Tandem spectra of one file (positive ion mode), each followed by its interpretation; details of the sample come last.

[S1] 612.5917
55.018:29 55.054:53[C4H7+] 56.050:134[C3H6N+] 57.070:286[C4H9+] 60.044:999[C2H6NO+] 61.041:29 67.054:215[C5H7+] 69.070:116[C5H9+] 71.085:202[C5H11+] 72.044:37 74.060:82[C3H8NO+] 81.069:117[C6H9+] 82.065:44[C5H8N+] 82.072:40 85.100:35 86.059:46 87.064:28 93.069:50[C7H9+] 95.085:125[C7H11+] 96.087:48 97.064:31 97.101:34 109.100:45[C8H13+] 123.115:32 226.250:57 236.235:101[C16H30N+] 254.246:39 264.267:48[C18H34N+]
Lipid Cer 38:0;O3 (C38H77NO4, [M+H]+); chains and positions are not fixed. RT 843 s.

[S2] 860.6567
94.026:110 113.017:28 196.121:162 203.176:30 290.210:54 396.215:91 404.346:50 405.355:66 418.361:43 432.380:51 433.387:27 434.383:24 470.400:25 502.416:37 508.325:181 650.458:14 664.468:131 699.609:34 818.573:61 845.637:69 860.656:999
Unassigned. RT 820 s.

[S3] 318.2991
56.964:140 57.070:46[C4H9+] 70.065:999[C4H8N+] 71.086:56[C5H11+] 88.075:250[C4H10NO+] 91.054:155[C7H7+] 102.091:60[C5H12NO+] 118.086:195[C5H12NO2+] 120.093:53 147.866:149 154.846:88 160.086:125 182.873:85 191.121:46 196.115:29 200.801:180 251.841:63 262.163:47
Composition C18H40NO3+; not identified further. RT 882 s.

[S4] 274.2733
57.070:999[C4H9+] 58.074:250 70.065:238 71.086:55[C5H11+] 88.074:261 106.074:120 106.087:199 213.102:86
Composition C16H36NO2+; not identified further. RT 861 s.

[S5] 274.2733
55.053:311[C4H7+] 57.070:999[C4H9+] 59.063:72 74.059:122[C3H8NO+] 88.075:61[C4H10NO+] 94.073:323 102.090:198[C5H12NO+] 106.086:102[C4H12NO2+] 212.235:225
C16H36NO2+; most likely C16H35NO2 as [M+H]+. No structure assigned. RT 863 s.
Chance of each structure for C16H35NO2 [M+H]+: Lauryldiethanolamine, CCCCCCCCCCCCN(CCO)CCO 0.30; not listed 0.70

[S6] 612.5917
56.049:231[C3H6N+] 57.070:988[C4H9+] 58.073:95 60.044:999[C2H6NO+] 61.048:105 67.055:213[C5H7+] 71.085:313[C5H11+] 72.088:59 74.059:191[C3H8NO+] 81.069:195[C6H9+] 83.067:62 87.043:141[C4H7O2+] 90.976:107 91.055:102[C7H7+] 95.085:225[C7H11+] 97.099:117 121.100:143[C9H13+] 129.069:82[C10H9+] 141.068:57 176.145:70 180.174:58[C12H22N+] 202.078:86 236.237:283[C16H30N+] 239.182:77 242.250:67 264.267:128[C18H34N+] 283.278:49 309.298:58
Lipid Cer 38:0;O3 (C38H77NO4, [M+H]+); chains and positions are not fixed. RT 853 s.

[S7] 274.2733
53.039:139[C4H5+] 57.070:999[C4H9+] 70.065:497 88.077:257 106.089:127 119.084:106 135.095:49 169.080:30
Composition C16H36NO2+; not identified further. RT 862 s.

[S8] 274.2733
57.070:462[C4H9+] 70.065:433[C4H8N+] 71.085:560[C5H11+] 81.043:196 81.070:83[C6H9+] 88.075:219[C4H10NO+] 106.085:193[C4H12NO2+] 132.875:362 172.858:165 200.899:54 202.891:181 210.218:143 229.870:44 235.124:167 256.255:207 257.263:298 274.273:999[C16H36NO2+ (precursor)]
C16H36NO2+; most likely C16H35NO2 as [M+H]+. No structure assigned. Class: Fatty Acyls. RT 908 s.
Chance of each structure: Lauryldiethanolamine, CCCCCCCCCCCCN(CCO)CCO as [M+H]+ 0.43; Palmitic acid, CCCCCCCCCCCCCCCC(=O)O as [M+NH4]+ 0.11; not listed 0.46

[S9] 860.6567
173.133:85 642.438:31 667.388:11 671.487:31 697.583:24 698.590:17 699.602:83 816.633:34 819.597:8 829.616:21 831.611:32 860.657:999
Not annotated. RT 817 s.

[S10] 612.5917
56.050:128[C3H6N+] 57.069:383[C4H9+] 60.045:999[C2H6NO+] 67.053:145 71.084:216 73.026:27 74.062:179 78.046:170[C6H6+•] 81.069:101[C6H9+] 83.084:91 85.101:97[C6H13+] 95.086:89[C7H11+] 97.100:126[C7H13+] 105.068:40 109.100:340 121.100:27 123.116:66[C9H15+] 135.118:91 143.083:84 173.129:116 264.267:228[C18H34N+] 282.279:102[C18H36NO+] 486.506:38
Lipid Cer 38:0;O3 (C38H77NO4, [M+H]+); chains and positions are not fixed. RT 821 s.

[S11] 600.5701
55.055:207 60.044:261[C2H6NO+] 67.055:805[C5H7+] 69.070:157[C5H9+] 71.084:242[C5H11+] 73.028:230[C3H5O2+] 79.054:191[C6H7+] 81.069:632[C6H9+] 82.065:281[C5H8N+] 87.044:202[C4H7O2+] 89.059:219 94.065:229[C6H8N+] 95.085:452[C7H11+] 96.081:234[C6H10N+] 109.101:360[C8H13+] 117.069:125[C9H9+] 119.084:215 121.087:131[C8H11N+•] 123.115:119 134.093:145 137.132:135[C10H17+] 145.100:251[C11H13+] 159.113:150 260.237:999[C18H30N+] 261.239:263 278.250:112 340.356:125[C22H46NO+] 341.359:227
Composition C40H74NO2+; not identified further. Another ion of the same compound would help confirm this. RT 881 s.

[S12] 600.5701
57.070:55[C4H9+] 60.044:69[C2H6NO+] 67.054:78[C5H7+] 95.086:86[C7H11+] 96.079:64 97.064:56[C6H9O+] 119.082:60 123.080:52[C8H11O+] 134.096:48[C9H12N+] 148.119:47 155.124:55 159.117:53[C12H15+] 177.111:58 207.102:54 243.209:176[C18H27+] 247.236:51 260.237:999[C18H30N+] 261.238:203 263.162:156 278.249:94 340.358:68 341.354:50 373.217:52 436.412:126[C28H54NO2+] 437.413:69 475.229:61 583.556:61 600.572:247[C40H74NO2+ (precursor)]
Composition C40H74NO2+; not identified further. Another ion of the same compound would help confirm this. RT 882 s.

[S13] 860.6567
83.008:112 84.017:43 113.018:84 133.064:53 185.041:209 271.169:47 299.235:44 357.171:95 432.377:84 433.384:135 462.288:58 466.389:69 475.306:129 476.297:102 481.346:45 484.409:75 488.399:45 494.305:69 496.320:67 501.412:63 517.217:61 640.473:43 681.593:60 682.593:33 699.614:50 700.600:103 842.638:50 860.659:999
Unknown. RT 833 s.

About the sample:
Species: Tunicata
Acquired on: 6545 Q-TOF LC/MS
Preparation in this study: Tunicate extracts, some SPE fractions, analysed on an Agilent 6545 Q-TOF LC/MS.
Material: tunicate
Method: Agilent 6545 Q-TOF LC/MS
Title: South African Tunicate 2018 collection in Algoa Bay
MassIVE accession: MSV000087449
